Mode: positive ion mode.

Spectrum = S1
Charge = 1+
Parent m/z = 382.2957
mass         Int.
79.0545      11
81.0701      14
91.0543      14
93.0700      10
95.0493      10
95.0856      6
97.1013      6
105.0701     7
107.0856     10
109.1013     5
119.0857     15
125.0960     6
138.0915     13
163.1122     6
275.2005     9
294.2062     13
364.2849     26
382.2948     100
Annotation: The ion is C22H40NO4+. Elutes at 565 s.
Peaks:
m/z 382.2948 C22H40NO4+ precursor
m/z 364.2849 C22H38NO3+ (loss of H2O)
m/z 294.2062 C17H28NO3+ (loss of C5H12O)
m/z 163.1122 C11H15O+
m/z 138.0915 C8H12NO+
m/z 125.0960 C8H13O+
m/z 119.0857 C9H11+
m/z 109.1013 C8H13+
m/z 107.0856 C8H11+
m/z 105.0701 C8H9+
m/z 97.1013 C7H13+
m/z 95.0856 C7H11+
m/z 95.0493 C6H7O+
m/z 93.0700 C7H9+
m/z 91.0543 C7H7+
m/z 81.0701 C6H9+
m/z 79.0545 C6H7+

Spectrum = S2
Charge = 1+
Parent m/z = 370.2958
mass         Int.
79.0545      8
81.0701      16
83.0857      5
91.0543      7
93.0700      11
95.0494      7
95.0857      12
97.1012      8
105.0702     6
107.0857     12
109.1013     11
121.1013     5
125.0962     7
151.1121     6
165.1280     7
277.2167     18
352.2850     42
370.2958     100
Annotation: The ion is C21H40NO4+. Elutes at 566 s.
Peaks:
m/z 370.2958 C21H40NO4+ precursor
m/z 352.2850 C21H38NO3+ (loss of H2O)
m/z 277.2167 C18H29O2+ (loss of C3H11NO2)
m/z 165.1280 C11H17O+
m/z 151.1121 C10H15O+
m/z 125.0962 C8H13O+
m/z 121.1013 C9H13+
m/z 109.1013 C8H13+
m/z 107.0857 C8H11+
m/z 105.0702 C8H9+
m/z 97.1012 C7H13+
m/z 95.0857 C7H11+
m/z 95.0494 C6H7O+
m/z 93.0700 C7H9+
m/z 91.0543 C7H7+
m/z 83.0857 C6H11+
m/z 81.0701 C6H9+
m/z 79.0545 C6H7+

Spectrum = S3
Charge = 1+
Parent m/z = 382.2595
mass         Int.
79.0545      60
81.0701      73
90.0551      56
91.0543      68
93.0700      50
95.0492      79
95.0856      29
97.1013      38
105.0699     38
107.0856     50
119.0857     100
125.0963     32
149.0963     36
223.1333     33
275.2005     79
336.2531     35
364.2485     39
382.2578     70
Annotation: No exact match. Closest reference: FA 18:2;O3 ([M+H-H2O]+ 311.2217), shifted by +71.0371 (+C3H5NO). That gives C21H36NO5+. The link is tentative. Elutes at 568 s.
Peaks:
m/z 382.2578 C21H36NO5+ precursor
m/z 364.2485 C21H34NO4+ (loss of H2O)
m/z 275.2005 C18H27O2+
m/z 149.0963 C10H13O+
m/z 125.0963 C8H13O+
m/z 119.0857 C9H11+
m/z 107.0856 C8H11+
m/z 105.0699 C8H9+
m/z 97.1013 C7H13+
m/z 95.0856 C7H11+
m/z 95.0492 C6H7O+
m/z 93.0700 C7H9+
m/z 91.0543 C7H7+
m/z 81.0701 C6H9+
m/z 79.0545 C6H7+

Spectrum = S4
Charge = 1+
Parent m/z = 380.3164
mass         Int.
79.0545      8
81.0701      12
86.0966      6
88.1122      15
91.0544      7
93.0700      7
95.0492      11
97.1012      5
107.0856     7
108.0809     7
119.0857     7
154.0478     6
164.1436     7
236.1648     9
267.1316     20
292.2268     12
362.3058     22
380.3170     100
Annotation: The ion is C23H42NO3+. Elutes at 567 s.
Peaks:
m/z 380.3170 C23H42NO3+ precursor
m/z 362.3058 C23H40NO2+ (loss of H2O)
m/z 292.2268 C18H30NO2+ (loss of C5H12O)
m/z 236.1648 C14H22NO2+
m/z 164.1436 C11H18N+
m/z 119.0857 C9H11+
m/z 108.0809 C7H10N+
m/z 107.0856 C8H11+
m/z 97.1012 C7H13+
m/z 95.0492 C6H7O+
m/z 93.0700 C7H9+
m/z 91.0544 C7H7+
m/z 88.1122 C5H14N+
m/z 86.0966 C5H12N+
m/z 81.0701 C6H9+
m/z 79.0545 C6H7+

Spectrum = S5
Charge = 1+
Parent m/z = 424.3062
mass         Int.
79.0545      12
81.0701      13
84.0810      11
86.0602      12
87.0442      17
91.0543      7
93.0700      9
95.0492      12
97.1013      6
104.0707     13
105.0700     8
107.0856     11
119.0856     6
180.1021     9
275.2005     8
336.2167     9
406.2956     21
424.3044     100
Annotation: The ion is C24H42NO5+. Elutes at 569 s.
Peaks:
m/z 424.3044 C24H42NO5+ precursor
m/z 406.2956 C24H40NO4+ (loss of H2O)
m/z 336.2167 C19H30NO4+ (loss of C5H12O)
m/z 275.2005 C18H27O2+
m/z 180.1021 C10H14NO2+
m/z 119.0856 C9H11+
m/z 107.0856 C8H11+
m/z 105.0700 C8H9+
m/z 104.0707 C4H10NO2+
m/z 97.1013 C7H13+
m/z 95.0492 C6H7O+
m/z 93.0700 C7H9+
m/z 91.0543 C7H7+
m/z 87.0442 C4H7O2+
m/z 86.0602 C4H8NO+
m/z 84.0810 C5H10N+
m/z 81.0701 C6H9+
m/z 79.0545 C6H7+

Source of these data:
Species: Solanum lycopersicum
Acquired on: Q Exactive
Time: 24h
Method: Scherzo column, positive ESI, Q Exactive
Extract: methanol-water (1:1)
Material: Seedling
Data set: Tomato Endophyte Positive Mode
